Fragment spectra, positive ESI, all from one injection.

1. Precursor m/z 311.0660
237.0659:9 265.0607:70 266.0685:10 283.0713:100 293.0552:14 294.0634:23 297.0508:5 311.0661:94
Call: Likely formula C16H10N2O5 ([M+H]+, ion C16H11N2O5+). RT 263 s.
Peak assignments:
- 237.0659 C14H9N2O2+ (C2H2O3 lost)
- 265.0607 C15H9N2O3+ (CH2O2 lost)
- 283.0713 C15H11N2O4+ (CO lost)
- 293.0552 C16H9N2O4+ (H2O lost)
- 294.0634 C16H10N2O4+•
- 297.0508 C15H9N2O5+ (CH2 lost)
- 311.0661 precursor

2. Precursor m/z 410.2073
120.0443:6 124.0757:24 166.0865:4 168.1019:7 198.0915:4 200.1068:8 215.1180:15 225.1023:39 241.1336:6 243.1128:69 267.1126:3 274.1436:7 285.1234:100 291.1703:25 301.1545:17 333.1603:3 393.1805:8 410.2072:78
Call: Ion formula C23H28N3O4+; adduct and structure open. RT 263 s.
Peak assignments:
- 120.0443 C7H6NO+
- 124.0757 C7H10NO+
- 168.1019 C9H14NO2+
- 198.0915 C13H12NO+
- 200.1068 C13H14NO+
- 215.1180 C13H15N2O+
- 225.1023 C14H13N2O+
- 241.1336 C15H17N2O+
- 243.1128 C14H15N2O2+
- 274.1436 C16H20NO3+
- 285.1234 C16H17N2O3+
- 291.1703 C16H23N2O3+
- 301.1545 C17H21N2O3+
- 393.1805 C23H25N2O4+ (NH3 lost)
- 410.2072 precursor

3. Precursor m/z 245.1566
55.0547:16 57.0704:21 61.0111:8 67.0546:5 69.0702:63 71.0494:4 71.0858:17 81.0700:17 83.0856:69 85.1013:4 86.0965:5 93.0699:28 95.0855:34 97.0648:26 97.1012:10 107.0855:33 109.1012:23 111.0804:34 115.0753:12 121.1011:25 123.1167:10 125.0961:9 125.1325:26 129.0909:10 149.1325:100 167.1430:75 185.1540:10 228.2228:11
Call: Ion formula C13H25O2S+; adduct and structure open. RT 263 s.
Peak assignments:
- 55.0547 C4H7+
- 57.0704 C4H9+
- 61.0111 C2H5S+
- 67.0546 C5H7+
- 69.0702 C5H9+
- 71.0494 C4H7O+
- 71.0858 C5H11+
- 81.0700 C6H9+
- 83.0856 C6H11+
- 85.1013 C6H13+
- 93.0699 C7H9+
- 95.0855 C7H11+
- 97.0648 C6H9O+
- 97.1012 C7H13+
- 107.0855 C8H11+
- 109.1012 C8H13+
- 111.0804 C7H11O+
- 115.0753 C6H11O2+
- 121.1011 C9H13+
- 123.1167 C9H15+
- 125.0961 C8H13O+
- 125.1325 C9H17+
- 129.0909 C7H13O2+
- 149.1325 C11H17+ (C2H8O2S lost)
- 167.1430 C11H19O+ (C2H6OS lost)
- 185.1540 C11H21O2+ (C2H4S lost)

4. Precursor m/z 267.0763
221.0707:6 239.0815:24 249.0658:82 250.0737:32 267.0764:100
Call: Likely formula C15H10N2O3 ([M+H]+, ion C15H11N2O3+). RT 267 s.
Possible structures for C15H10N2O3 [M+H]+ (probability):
- 0.04 COc1ccc2c3cc[n+]([O-])c4ccc(=O)n(c2c1)c34
- 0.04 2,12-dihydroxybenzimidazolo[2,1-a]isoquinolin-3-one, O=c1cc2ccn3c4ccccc4n(O)c3c-2cc1O
- 0.03 [O-][n+]1c2c(O)cccc2cc2c1c1ccccc1n2O (in silico)
- 0.89 other
Peak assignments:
- 221.0707 C14H9N2O+ (CH2O2 lost)
- 239.0815 C14H11N2O2+ (CO lost)
- 249.0658 C15H9N2O2+ (H2O lost)
- 250.0737 C15H10N2O2+•
- 267.0764 precursor

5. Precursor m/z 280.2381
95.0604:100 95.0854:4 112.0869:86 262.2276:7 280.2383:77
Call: Likely formula C16H29N3O ([M+H]+, ion C16H30N3O+). Class: Fatty Acyls. RT 268 s.
Peak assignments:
- 95.0604 C5H7N2+
- 95.0854 C7H11+
- 112.0869 C5H10N3+
- 262.2276 C16H28N3+ (H2O lost)
- 280.2383 precursor

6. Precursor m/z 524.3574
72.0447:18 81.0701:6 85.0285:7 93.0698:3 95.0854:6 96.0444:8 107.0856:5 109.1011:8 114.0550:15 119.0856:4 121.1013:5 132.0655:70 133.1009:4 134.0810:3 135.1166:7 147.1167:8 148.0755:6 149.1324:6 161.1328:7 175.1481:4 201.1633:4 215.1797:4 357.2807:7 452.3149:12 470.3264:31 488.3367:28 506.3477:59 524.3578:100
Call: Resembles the [M+H]+ spectrum of a known compound (CC(CCC(=O)O)C1CCC2C3C(O)CC4CC(NC(C=O)C(O)C(O)C(O)CO)CCC4(C)C3CCC12C, m/z 554.3687); the precursor differs by -CH2O. (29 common, 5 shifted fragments) Likely C29H49NO7, observed as [M+H]+. The link is tentative. RT 269 s.
Peak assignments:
- 72.0447 C3H6NO+
- 81.0701 C6H9+
- 85.0285 C4H5O2+
- 93.0698 C7H9+
- 95.0854 C7H11+
- 96.0444 C5H6NO+
- 107.0856 C8H11+
- 109.1011 C8H13+
- 114.0550 C5H8NO2+
- 119.0856 C9H11+
- 121.1013 C9H13+
- 132.0655 C5H10NO3+
- 133.1009 C10H13+
- 135.1166 C10H15+
- 147.1167 C11H15+
- 149.1324 C11H17+
- 161.1328 C12H17+
- 175.1481 C13H19+
- 201.1633 C15H21+
- 215.1797 C16H23+
- 488.3367 C29H46NO5+ (2 H2O lost)
- 506.3477 C29H48NO6+ (H2O lost)
- 524.3578 precursor

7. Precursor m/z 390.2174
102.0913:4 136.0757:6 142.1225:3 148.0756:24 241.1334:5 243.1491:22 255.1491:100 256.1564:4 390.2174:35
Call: Ion formula C24H28N3O2+; adduct and structure open. RT 269 s.
Peak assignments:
- 102.0913 C5H12NO+
- 136.0757 C8H10NO+
- 148.0756 C9H10NO+
- 241.1334 C15H17N2O+
- 243.1491 C15H19N2O+
- 255.1491 C16H19N2O+
- 390.2174 precursor

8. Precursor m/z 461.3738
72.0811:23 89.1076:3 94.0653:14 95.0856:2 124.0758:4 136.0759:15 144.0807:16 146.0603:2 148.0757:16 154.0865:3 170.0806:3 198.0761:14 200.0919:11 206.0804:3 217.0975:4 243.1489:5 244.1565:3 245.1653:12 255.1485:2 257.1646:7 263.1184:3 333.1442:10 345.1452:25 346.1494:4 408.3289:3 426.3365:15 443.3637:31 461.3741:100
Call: Ion formula C28H49N2O3+; adduct and structure open. RT 270 s.
Peak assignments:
- 72.0811 C4H10N+
- 89.1076 C4H13N2+
- 94.0653 C6H8N+
- 95.0856 C7H11+
- 124.0758 C7H10NO+
- 136.0759 C8H10NO+
- 144.0807 C10H10N+
- 146.0603 C9H8NO+
- 148.0757 C9H10NO+
- 154.0865 C8H12NO2+
- 170.0806 C8H12NO3+
- 206.0804 C11H12NO3+
- 217.0975 C12H13N2O2+
- 243.1489 C15H19N2O+
- 245.1653 C15H21N2O+
- 426.3365 C28H44NO2+ (H2O + NH3 lost)
- 443.3637 C28H47N2O2+ (H2O lost)
- 461.3741 precursor

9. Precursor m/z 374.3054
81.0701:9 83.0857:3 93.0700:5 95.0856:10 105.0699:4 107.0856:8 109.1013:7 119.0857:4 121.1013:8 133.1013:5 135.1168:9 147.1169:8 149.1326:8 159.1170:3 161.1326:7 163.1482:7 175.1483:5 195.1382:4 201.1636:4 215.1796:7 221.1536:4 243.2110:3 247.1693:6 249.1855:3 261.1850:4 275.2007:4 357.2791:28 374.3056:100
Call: Ion formula C24H40NO2+; adduct and structure open. Class: Steroids and steroid derivatives. RT 273 s.
Peak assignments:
- 81.0701 C6H9+
- 83.0857 C6H11+
- 93.0700 C7H9+
- 95.0856 C7H11+
- 105.0699 C8H9+
- 107.0856 C8H11+
- 109.1013 C8H13+
- 119.0857 C9H11+
- 121.1013 C9H13+
- 133.1013 C10H13+
- 135.1168 C10H15+
- 147.1169 C11H15+
- 149.1326 C11H17+
- 159.1170 C12H15+
- 161.1326 C12H17+
- 163.1482 C12H19+
- 175.1483 C13H19+
- 195.1382 C12H19O2+
- 201.1636 C15H21+
- 215.1796 C16H23+
- 221.1536 C14H21O2+
- 243.2110 C18H27+
- 247.1693 C16H23O2+
- 249.1855 C16H25O2+
- 261.1850 C17H25O2+
- 275.2007 C18H27O2+ (C6H13N lost)
- 357.2791 C24H37O2+ (NH3 lost)
- 374.3056 precursor

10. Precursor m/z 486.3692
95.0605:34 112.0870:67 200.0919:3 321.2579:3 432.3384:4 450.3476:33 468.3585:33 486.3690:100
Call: Likely formula C29H47N3O3 ([M+H]+, ion C29H48N3O3+). Class: Steroids and steroid derivatives. RT 275 s.
Possible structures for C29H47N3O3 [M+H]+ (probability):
- 0.10 CC(CCC(=O)NCCc1cnc[nH]1)C1CCC2C3CC(O)C4CC(O)CCC4(C)C3CCC12C (in silico)
- 0.90 other
Peak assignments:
- 95.0605 C5H7N2+
- 112.0870 C5H10N3+
- 321.2579 C24H33+
- 432.3384 C29H42N3+ (3 H2O lost)
- 450.3476 C29H44N3O+ (2 H2O lost)
- 468.3585 C29H46N3O2+ (H2O lost)
- 486.3690 precursor

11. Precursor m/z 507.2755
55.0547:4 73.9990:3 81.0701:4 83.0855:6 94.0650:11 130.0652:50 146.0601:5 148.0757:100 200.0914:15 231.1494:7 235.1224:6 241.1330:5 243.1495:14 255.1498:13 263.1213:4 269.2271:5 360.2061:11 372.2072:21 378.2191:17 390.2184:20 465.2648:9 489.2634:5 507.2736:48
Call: Likely formula C32H34N4O2 ([M+H]+, ion C32H35N4O2+). RT 282 s.
Peak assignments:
- 83.0855 C6H11+
- 94.0650 C6H8N+
- 130.0652 C9H8N+
- 146.0601 C9H8NO+
- 148.0757 C9H10NO+
- 231.1494 C14H19N2O+
- 235.1224 C16H15N2+
- 241.1330 C15H17N2O+
- 243.1495 C15H19N2O+
- 255.1498 C16H19N2O+
- 269.2271 C20H29+
- 360.2061 C23H26N3O+
- 372.2072 C24H26N3O+
- 390.2184 C24H28N3O2+
- 465.2648 C30H33N4O+ (C2H2O lost)
- 489.2634 C32H33N4O+ (H2O lost)
- 507.2736 precursor

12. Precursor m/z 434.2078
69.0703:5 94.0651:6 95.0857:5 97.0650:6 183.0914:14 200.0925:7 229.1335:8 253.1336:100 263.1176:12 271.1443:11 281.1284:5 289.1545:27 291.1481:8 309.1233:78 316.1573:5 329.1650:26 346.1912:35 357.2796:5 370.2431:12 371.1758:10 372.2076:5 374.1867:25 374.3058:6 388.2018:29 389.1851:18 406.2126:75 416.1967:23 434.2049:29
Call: Ion formula C25H28N3O4+; adduct and structure open. RT 282 s.
Peak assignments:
- 69.0703 C5H9+
- 94.0651 C6H8N+
- 95.0857 C7H11+
- 97.0650 C6H9O+
- 183.0914 C12H11N2+
- 200.0925 C9H14NO4+
- 229.1335 C14H17N2O+
- 253.1336 C16H17N2O+
- 263.1176 C17H15N2O+
- 271.1443 C16H19N2O2+
- 281.1284 C17H17N2O2+
- 289.1545 C16H21N2O3+
- 309.1233 C18H17N2O3+
- 329.1650 C22H21N2O+
- 346.1912 C22H24N3O+ (C3H4O3 lost)
- 371.1758 C24H23N2O2+ (CH5NO2 lost)
- 372.2076 C24H26N3O+ (CH2O3 lost)
- 374.1867 C23H24N3O2+ (C2H4O2 lost)
- 388.2018 C24H26N3O2+ (CH2O2 lost)
- 389.1851 C24H25N2O3+ (CH3NO lost)
- 406.2126 C24H28N3O3+ (CO lost)
- 416.1967 C25H26N3O3+ (H2O lost)
- 434.2049 precursor

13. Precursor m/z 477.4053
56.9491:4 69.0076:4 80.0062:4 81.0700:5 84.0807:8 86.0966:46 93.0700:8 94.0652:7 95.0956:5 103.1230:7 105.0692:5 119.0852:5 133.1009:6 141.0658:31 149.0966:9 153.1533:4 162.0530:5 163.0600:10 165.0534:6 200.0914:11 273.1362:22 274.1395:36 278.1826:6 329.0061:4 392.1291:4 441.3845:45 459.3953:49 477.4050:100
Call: Likely formula C29H52N2O3 ([M+H]+, ion C29H53N2O3+). Class: Steroids and steroid derivatives. RT 282 s.
Peak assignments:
- 69.0076 C2HN2O+
- 81.0700 C6H9+
- 84.0807 C5H10N+
- 86.0966 C5H12N+
- 93.0700 C7H9+
- 94.0652 C6H8N+
- 103.1230 C5H15N2+
- 105.0692 C8H9+
- 119.0852 C9H11+
- 133.1009 C10H13+
- 141.0658 C6H9N2O2+
- 149.0966 C10H13O+
- 441.3845 C29H49N2O+ (2 H2O lost)
- 459.3953 C29H51N2O2+ (H2O lost)
- 477.4050 precursor

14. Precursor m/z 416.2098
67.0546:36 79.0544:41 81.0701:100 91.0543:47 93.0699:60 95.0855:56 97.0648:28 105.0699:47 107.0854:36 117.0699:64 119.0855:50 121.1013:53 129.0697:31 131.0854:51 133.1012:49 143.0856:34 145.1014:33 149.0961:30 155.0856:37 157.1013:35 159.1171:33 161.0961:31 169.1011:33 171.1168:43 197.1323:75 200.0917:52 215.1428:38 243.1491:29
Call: Ion formula C20H34NO6S+; adduct and structure open. This ion alone may not settle the call. RT 283 s.
Peak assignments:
- 67.0546 C5H7+
- 79.0544 C6H7+
- 81.0701 C6H9+
- 91.0543 C7H7+
- 93.0699 C7H9+
- 95.0855 C7H11+
- 97.0648 C6H9O+
- 105.0699 C8H9+
- 107.0854 C8H11+
- 117.0699 C9H9+
- 119.0855 C9H11+
- 121.1013 C9H13+
- 129.0697 C10H9+
- 131.0854 C10H11+
- 133.1012 C10H13+
- 143.0856 C11H11+
- 145.1014 C11H13+
- 149.0961 C10H13O+
- 155.0856 C12H11+
- 157.1013 C12H13+
- 159.1171 C12H15+
- 161.0961 C11H13O+
- 169.1011 C13H13+
- 171.1168 C13H15+
- 197.1323 C15H17+
- 200.0917 C9H14NO4+
- 215.1428 C15H19O+

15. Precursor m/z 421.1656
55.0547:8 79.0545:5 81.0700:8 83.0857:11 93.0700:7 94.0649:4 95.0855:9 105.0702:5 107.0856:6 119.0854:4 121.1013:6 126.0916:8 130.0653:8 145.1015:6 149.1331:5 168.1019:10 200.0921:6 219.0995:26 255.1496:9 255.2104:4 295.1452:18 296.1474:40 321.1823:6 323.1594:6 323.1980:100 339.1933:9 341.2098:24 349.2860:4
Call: Likely formula C20H30O6S ([M+Na]+, ion C20H30NaO6S+). RT 283 s.
Peak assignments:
- 55.0547 C4H7+
- 79.0545 C6H7+
- 81.0700 C6H9+
- 83.0857 C6H11+
- 93.0700 C7H9+
- 95.0855 C7H11+
- 105.0702 C8H9+
- 107.0856 C8H11+
- 119.0854 C9H11+
- 121.1013 C9H13+
- 145.1015 C11H13+
- 149.1331 C11H17+
- 219.0995 C11H16NaO3+
- 255.2104 C19H27+
- 323.1980 C20H28NaO2+ (H2O4S lost)
- 339.1933 C20H28NaO3+ (H2O3S lost)
- 341.2098 C20H30NaO3+ (SO3 lost)

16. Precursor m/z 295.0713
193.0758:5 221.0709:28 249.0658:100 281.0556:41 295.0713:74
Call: Ion formula C16H11N2O4+; adduct and structure open. RT 284 s.
Peak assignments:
- 193.0758 C13H9N2+
- 221.0709 C14H9N2O+ (C2H2O3 lost)
- 249.0658 C15H9N2O2+ (CH2O2 lost)
- 281.0556 C15H9N2O4+ (CH2 lost)
- 295.0713 precursor

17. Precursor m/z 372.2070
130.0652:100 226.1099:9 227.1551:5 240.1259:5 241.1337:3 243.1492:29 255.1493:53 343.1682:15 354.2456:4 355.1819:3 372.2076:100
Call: Ion formula C24H26N3O+; adduct and structure open. RT 285 s.
Peak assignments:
- 130.0652 C9H8N+
- 227.1551 C15H19N2+
- 243.1492 C15H19N2O+
- 255.1493 C16H19N2O+
- 343.1682 C22H21N3O+•
- 372.2076 precursor

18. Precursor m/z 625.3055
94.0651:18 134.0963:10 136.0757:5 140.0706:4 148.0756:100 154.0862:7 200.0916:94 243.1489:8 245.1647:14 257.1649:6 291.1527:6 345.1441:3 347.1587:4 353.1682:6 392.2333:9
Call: Likely formula C33H44N4O6S ([M+H]+, ion C33H45N4O6S+). RT 285 s.
Peak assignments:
- 94.0651 C6H8N+
- 134.0963 C9H12N+
- 136.0757 C8H10NO+
- 148.0756 C9H10NO+
- 154.0862 C8H12NO2+
- 200.0916 C9H14NO4+
- 243.1489 C15H19N2O+
- 245.1647 C15H21N2O+
- 257.1649 C16H21N2O+
- 291.1527 C16H23N2OS+
- 353.1682 C21H25N2OS+
- 392.2333 C24H30N3O2+

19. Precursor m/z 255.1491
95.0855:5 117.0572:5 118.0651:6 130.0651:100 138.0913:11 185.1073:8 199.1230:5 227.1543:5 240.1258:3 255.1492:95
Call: Ion formula C16H19N2O+; adduct and structure open. Class: Indoles and derivatives. RT 287 s.
Peak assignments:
- 95.0855 C7H11+
- 118.0651 C8H8N+
- 130.0651 C9H8N+
- 138.0913 C8H12NO+
- 185.1073 C12H13N2+ (C4H6O lost)
- 199.1230 C13H15N2+ (C3H4O lost)
- 227.1543 C15H19N2+ (CO lost)
- 255.1492 precursor

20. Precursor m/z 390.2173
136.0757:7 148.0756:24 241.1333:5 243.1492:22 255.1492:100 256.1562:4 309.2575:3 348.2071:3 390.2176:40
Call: Ion formula C24H28N3O2+; adduct and structure open. RT 292 s.
Peak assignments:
- 136.0757 C8H10NO+
- 148.0756 C9H10NO+
- 241.1333 C15H17N2O+
- 243.1492 C15H19N2O+
- 255.1492 C16H19N2O+
- 390.2176 precursor

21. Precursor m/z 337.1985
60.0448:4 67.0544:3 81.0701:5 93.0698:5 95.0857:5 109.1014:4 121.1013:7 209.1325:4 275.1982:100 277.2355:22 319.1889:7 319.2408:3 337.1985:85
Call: Likely formula C17H30O5 ([M+Na]+, ion C17H30NaO5+). RT 296 s.
Peak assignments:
- 81.0701 C6H9+
- 93.0698 C7H9+
- 95.0857 C7H11+
- 121.1013 C9H13+
- 209.1325 C16H17+
- 275.1982 C16H28NaO2+ (CH2O3 lost)
- 319.1889 C17H28NaO4+ (H2O lost)
- 337.1985 precursor

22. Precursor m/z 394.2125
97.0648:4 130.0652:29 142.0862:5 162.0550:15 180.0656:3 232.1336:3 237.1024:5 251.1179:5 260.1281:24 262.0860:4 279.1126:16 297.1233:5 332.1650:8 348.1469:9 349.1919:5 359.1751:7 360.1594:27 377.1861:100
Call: Likely formula C23H27N3O3 ([M+H]+, ion C23H28N3O3+). RT 301 s.
Peak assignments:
- 97.0648 C6H9O+
- 130.0652 C9H8N+
- 142.0862 C7H12NO2+
- 162.0550 C9H8NO2+
- 237.1024 C15H13N2O+
- 251.1179 C16H15N2O+
- 260.1281 C15H18NO3+
- 262.0860 C17H12NO2+
- 279.1126 C17H15N2O2+
- 297.1233 C17H17N2O3+ (C6H11N lost)
- 332.1650 C22H22NO2+ (CH6N2O lost)
- 349.1919 C22H25N2O2+ (CH3NO lost)
- 359.1751 C23H23N2O2+ (H2O + NH3 lost)
- 377.1861 C23H25N2O3+ (NH3 lost)

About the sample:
Source given for the study: environmental samples
Mass spectrometer: Q Exactive
Method: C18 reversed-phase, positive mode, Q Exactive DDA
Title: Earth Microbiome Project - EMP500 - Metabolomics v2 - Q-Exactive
